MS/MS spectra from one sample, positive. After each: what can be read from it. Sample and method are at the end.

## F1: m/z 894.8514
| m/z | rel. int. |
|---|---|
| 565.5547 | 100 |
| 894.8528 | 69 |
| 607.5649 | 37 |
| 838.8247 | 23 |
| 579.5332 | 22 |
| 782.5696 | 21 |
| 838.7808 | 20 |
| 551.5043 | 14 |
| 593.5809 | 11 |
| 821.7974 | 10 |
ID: Composition C56H112NO6+; not identified further. Class: Glycerolipids. Estimated probability 0.99. Retention time: 675 s.
Assigned peaks: 551.5043 C35H67O4+ | 565.5547 C37H73O3+ | 579.5332 C37H71O4+ | 607.5649 C39H75O4+ | 821.7974 C53H105O5+ | 838.7808 C52H104NO6+ | 838.8247 C53H108NO5+ | 894.8528 C56H112NO6+ (precursor)

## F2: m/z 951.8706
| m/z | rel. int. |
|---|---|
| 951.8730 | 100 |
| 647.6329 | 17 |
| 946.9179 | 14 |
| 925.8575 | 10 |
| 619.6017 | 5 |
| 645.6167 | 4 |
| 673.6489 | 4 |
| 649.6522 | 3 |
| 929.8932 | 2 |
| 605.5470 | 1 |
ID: Tentative composition C61H116NaO5+. Retention time: 711 s.
Assigned peaks: 649.6522 C43H85O3+ | 951.8730 C61H116NaO5+ (precursor)

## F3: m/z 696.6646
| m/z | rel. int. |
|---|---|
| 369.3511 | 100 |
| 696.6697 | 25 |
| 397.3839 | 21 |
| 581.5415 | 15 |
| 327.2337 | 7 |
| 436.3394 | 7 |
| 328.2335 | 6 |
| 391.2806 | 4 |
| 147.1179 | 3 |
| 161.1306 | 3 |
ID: [M+NH4]+ of CE 20:1, C47H82O2 (rule-based lipid annotation). Double-bond position and branching are not determined. Retention time: 681 s.
Assigned peaks: 327.2337 C22H31O2+ | 369.3511 C27H45+ | 397.3839 C29H49+ | 696.6697 C47H86NO2+ (precursor)

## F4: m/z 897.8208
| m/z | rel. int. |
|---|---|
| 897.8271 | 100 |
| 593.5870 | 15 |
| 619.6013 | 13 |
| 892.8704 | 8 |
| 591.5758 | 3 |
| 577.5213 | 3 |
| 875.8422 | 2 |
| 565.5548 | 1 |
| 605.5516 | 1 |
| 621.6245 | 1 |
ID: Tentative composition C57H110NaO5+. Retention time: 693 s.
Assigned peaks: 565.5548 C37H73O3+ | 591.5758 C39H75O3+ | 593.5870 C39H77O3+ | 897.8271 C57H110NaO5+ (precursor)

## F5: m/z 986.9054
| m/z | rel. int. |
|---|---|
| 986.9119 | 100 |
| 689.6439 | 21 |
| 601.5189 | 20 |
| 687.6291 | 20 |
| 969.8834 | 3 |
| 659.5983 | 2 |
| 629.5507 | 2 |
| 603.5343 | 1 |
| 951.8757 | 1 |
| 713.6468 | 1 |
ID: Tentative composition C63H120NO6+. Retention time: 688 s.
Assigned peaks: 601.5189 C39H69O4+ | 629.5507 C41H73O4+ | 659.5983 C43H79O4+ | 687.6291 C45H83O4+ | 689.6439 C45H85O4+ | 969.8834 C63H117O6+ | 986.9119 C63H120NO6+ (precursor)

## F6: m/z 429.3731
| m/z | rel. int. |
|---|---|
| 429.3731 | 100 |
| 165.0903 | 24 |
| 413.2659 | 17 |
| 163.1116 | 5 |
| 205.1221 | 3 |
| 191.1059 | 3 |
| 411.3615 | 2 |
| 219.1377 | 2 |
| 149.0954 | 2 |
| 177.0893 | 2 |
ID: Composition C29H49O2+; not identified further. Class: Prenol lipids. Estimated probability 0.99. Retention time: 684 s.
Assigned peaks: 149.0954 C10H13O+ | 163.1116 C11H15O+ | 165.0903 C10H13O2+ | 191.1059 C12H15O2+ | 205.1221 C13H17O2+ | 219.1377 C14H19O2+ | 411.3615 C29H47O+ | 429.3731 C29H49O2+ (precursor)
Possible structures (probability): Cc1c(C)c2c(c(C)c1O)C=CC(C)(CCCC(C)CCCC(C)CCCC(C)C)O2 as [M+H]+ (12%) | Tocopherylquinone, CC1=C(C)C(=O)C(CCC(C)(O)CCCC(C)CCCC(C)CCCC(C)C)=C(C)C1=O as [M+H-H2O]+ (9%) | Cc1c(C)c2c(c(C)c1O)CCC(C)(CCCC(C)CCCC(C)CCCC(C)(C)O)O2 as [M+H-H2O]+ (4%) | 13-hydroxy-alpha-tocopherol, Cc1c(C)c2c(c(C)c1O)CCC(C)(CCCC(C)CCCC(C)CCCC(C)CO)O2 as [M+H-H2O]+ (3%) | something else (72%)

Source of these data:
Organism: Mus musculus
Time: 10 months
Treatment: maternal Western diet plus BPA
Material: plasma
Data set: Metabolomics Workbench ST000670 - GNPS - Exposure to high fat diets and bisphenol
